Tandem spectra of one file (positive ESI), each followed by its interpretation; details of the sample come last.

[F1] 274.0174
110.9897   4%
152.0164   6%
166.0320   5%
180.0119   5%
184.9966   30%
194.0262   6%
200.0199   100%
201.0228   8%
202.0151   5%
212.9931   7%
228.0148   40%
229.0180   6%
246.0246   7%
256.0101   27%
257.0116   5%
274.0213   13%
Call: Likely formula C10H11NO4S2 ([M+H]+, ion C10H12NO4S2+). Confidence 0.98. RT = 5.2 min.
Fragment ions: 274.0213 precursor; 256.0101 C10H10NO3S2+; 246.0246 C9H12NO3S2+; 228.0148 C9H10NO2S2+; 200.0199 C8H10NOS2+; 194.0262 C9H8NO2S+; 184.9966 C7H7NOS2+•; 180.0119 C8H6NO2S+; 166.0320 C8H8NOS+; 152.0164 C7H6NOS+; 110.9897 C5H3OS+

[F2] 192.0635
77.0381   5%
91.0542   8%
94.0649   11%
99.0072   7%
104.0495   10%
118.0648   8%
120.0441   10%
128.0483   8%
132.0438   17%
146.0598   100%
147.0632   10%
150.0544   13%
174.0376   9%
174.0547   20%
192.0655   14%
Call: Likely formula C10H9NO3 ([M+H]+, ion C10H10NO3+). Confidence 0.85. RT = 5.2 min.
Fragment ions: 192.0655 precursor; 174.0547 C10H8NO2+; 150.0544 C8H8NO2+; 146.0598 C9H8NO+; 132.0438 C8H6NO+; 120.0441 C7H6NO+; 118.0648 C8H8N+; 104.0495 C7H6N+; 99.0072 C4H3O3+; 94.0649 C6H8N+; 91.0542 C7H7+; 77.0381 C6H5+

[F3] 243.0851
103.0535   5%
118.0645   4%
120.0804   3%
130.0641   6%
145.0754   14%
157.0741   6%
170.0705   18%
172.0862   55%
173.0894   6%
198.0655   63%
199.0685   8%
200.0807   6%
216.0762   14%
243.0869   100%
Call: The ion is C12H11N4O2+. Class: Pteridines and derivatives. Confidence 1.00. RT = 5.3 min.
Fragment ions: 243.0869 precursor; 216.0762 C11H10N3O2+; 200.0807 C11H10N3O+; 198.0655 C11H8N3O+; 172.0862 C10H10N3+; 170.0705 C10H8N3+; 145.0754 C9H9N2+; 130.0641 C9H8N+; 118.0645 C8H8N+; 103.0535 C8H7+

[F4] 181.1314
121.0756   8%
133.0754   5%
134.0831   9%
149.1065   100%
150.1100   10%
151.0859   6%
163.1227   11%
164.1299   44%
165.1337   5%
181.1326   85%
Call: Likely formula C10H16N2O ([M+H]+, ion C10H17N2O+). Confidence 0.91. RT = 5.6 min.
Ranked candidates for C10H16N2O [M+H]+: 1-oxido-2,5-di(propan-2-yl)pyrazin-1-ium, CC(C)c1c[n+]([O-])c(C(C)C)cn1 (0.36); other (0.64)
Fragment ions: 181.1326 precursor; 164.1299 C10H16N2+•; 163.1227 C10H15N2+; 151.0859 C8H11N2O+; 149.1065 C9H13N2+; 133.0754 C8H9N2+; 121.0756 C7H9N2+

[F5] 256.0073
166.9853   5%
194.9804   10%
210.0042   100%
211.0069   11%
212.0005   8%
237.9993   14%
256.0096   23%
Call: Likely formula C10H9NO3S2 ([M+H]+, ion C10H10NO3S2+). Confidence 0.99. RT = 5.8 min.
Ranked candidates for C10H9NO3S2 [M+H]+: 2-[(6-methoxy-1,3-benzothiazol-2-yl)sulfanyl]acetic acid, COc1ccc2nc(SCC(=O)O)sc2c1 (0.46); 2-[(5-methoxy-1,3-benzothiazol-2-yl)sulfanyl]acetic acid, COc1ccc2sc(SCC(=O)O)nc2c1 (0.10); other (0.44)
Fragment ions: 256.0096 precursor; 237.9993 C10H8NO2S2+; 210.0042 C9H8NOS2+

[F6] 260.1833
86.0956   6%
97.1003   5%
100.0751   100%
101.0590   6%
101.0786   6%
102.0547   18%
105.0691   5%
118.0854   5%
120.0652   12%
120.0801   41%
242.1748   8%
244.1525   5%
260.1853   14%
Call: The ion is C13H26NO4+. Confidence 1.00. RT = 5.9 min.
Fragment ions: 260.1853 precursor; 242.1748 C13H24NO3+; 120.0801 C8H10N+; 120.0652 C4H10NO3+; 118.0854 C5H12NO2+; 105.0691 C8H9+; 102.0547 C4H8NO2+; 101.0590 C5H9O2+; 100.0751 C5H10NO+; 97.1003 C7H13+; 86.0956 C5H12N+

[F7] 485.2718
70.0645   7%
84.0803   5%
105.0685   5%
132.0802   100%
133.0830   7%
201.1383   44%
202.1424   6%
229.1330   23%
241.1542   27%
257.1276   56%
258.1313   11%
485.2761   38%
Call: Likely formula C26H36N4O5 ([M+H]+, ion C26H37N4O5+). Class: Carboxylic acids and derivatives. Confidence 0.93. RT = 6.1 min.
Fragment ions: 485.2761 precursor; 257.1276 C15H17N2O2+; 241.1542 C12H21N2O3+; 229.1330 C14H17N2O+; 201.1383 C13H17N2+; 132.0802 C9H10N+; 84.0803 C5H10N+; 70.0645 C4H8N+

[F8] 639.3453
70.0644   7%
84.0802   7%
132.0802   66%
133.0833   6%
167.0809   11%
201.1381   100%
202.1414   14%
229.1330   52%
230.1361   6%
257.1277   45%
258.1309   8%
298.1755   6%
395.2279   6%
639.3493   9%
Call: Likely formula C33H46N6O7 ([M+H]+, ion C33H47N6O7+). Confidence 0.95. RT = 6.2 min.
Fragment ions: 639.3493 precursor; 395.2279 C19H31N4O5+; 298.1755 C14H24N3O4+; 257.1277 C15H17N2O2+; 229.1330 C14H17N2O+; 201.1381 C13H17N2+; 167.0809 C8H11N2O2+; 132.0802 C9H10N+; 84.0802 C5H10N+; 70.0644 C4H8N+

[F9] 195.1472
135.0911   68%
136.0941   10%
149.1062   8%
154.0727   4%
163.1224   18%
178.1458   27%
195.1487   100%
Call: The ion is C11H19N2O+. Confidence 1.00. RT = 6.5 min.
Fragment ions: 195.1487 precursor; 178.1458 C11H18N2+•; 163.1224 C10H15N2+; 135.0911 C8H11N2+

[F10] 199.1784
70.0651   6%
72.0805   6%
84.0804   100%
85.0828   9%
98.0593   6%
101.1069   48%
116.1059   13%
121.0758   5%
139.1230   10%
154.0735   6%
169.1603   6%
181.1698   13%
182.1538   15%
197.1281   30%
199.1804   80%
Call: The ion is C11H23N2O+. Confidence 0.99. RT = 6.7 min.
Fragment ions: 199.1804 precursor; 182.1538 C11H20NO+; 181.1698 C11H21N2+; 139.1230 C8H15N2+; 116.1059 C6H14NO+; 101.1069 C5H13N2+; 98.0593 C5H8NO+; 84.0804 C5H10N+; 72.0805 C4H10N+; 70.0651 C4H8N+

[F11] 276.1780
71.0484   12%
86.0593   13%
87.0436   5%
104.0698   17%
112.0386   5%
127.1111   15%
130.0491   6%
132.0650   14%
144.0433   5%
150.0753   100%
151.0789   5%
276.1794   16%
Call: Tentative composition C13H26NO5+. Confidence 0.82. RT = 7.0 min.
Fragment ions: 276.1794 precursor; 150.0753 C5H12NO4+; 132.0650 C5H10NO3+; 130.0491 C5H8NO3+; 127.1111 C8H15O+; 112.0386 C5H6NO2+; 104.0698 C4H10NO2+; 87.0436 C4H7O2+; 86.0593 C4H8NO+; 71.0484 C4H7O+

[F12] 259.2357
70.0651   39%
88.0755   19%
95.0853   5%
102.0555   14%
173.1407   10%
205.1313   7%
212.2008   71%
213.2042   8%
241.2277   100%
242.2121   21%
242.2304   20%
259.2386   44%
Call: Likely formula C14H30N2O2 ([M+H]+, ion C14H31N2O2+). Confidence 0.88. RT = 7.2 min.
Fragment ions: 259.2386 precursor; 242.2121 C14H28NO2+; 241.2277 C14H29N2O+; 212.2008 C13H26NO+; 102.0555 C4H8NO2+; 95.0853 C7H11+; 88.0755 C4H10NO+; 70.0651 C4H8N+

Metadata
Organism or sample type: Burkholderia
MS platform: impact
Sample metadata: strain: Burkholderia cenocepacia J2315 hmgA variant; time: 48 h; genotype: hmgA variant; extract: ethyl acetate; medium: LB
Study: Burkholderia trimethoprim LB
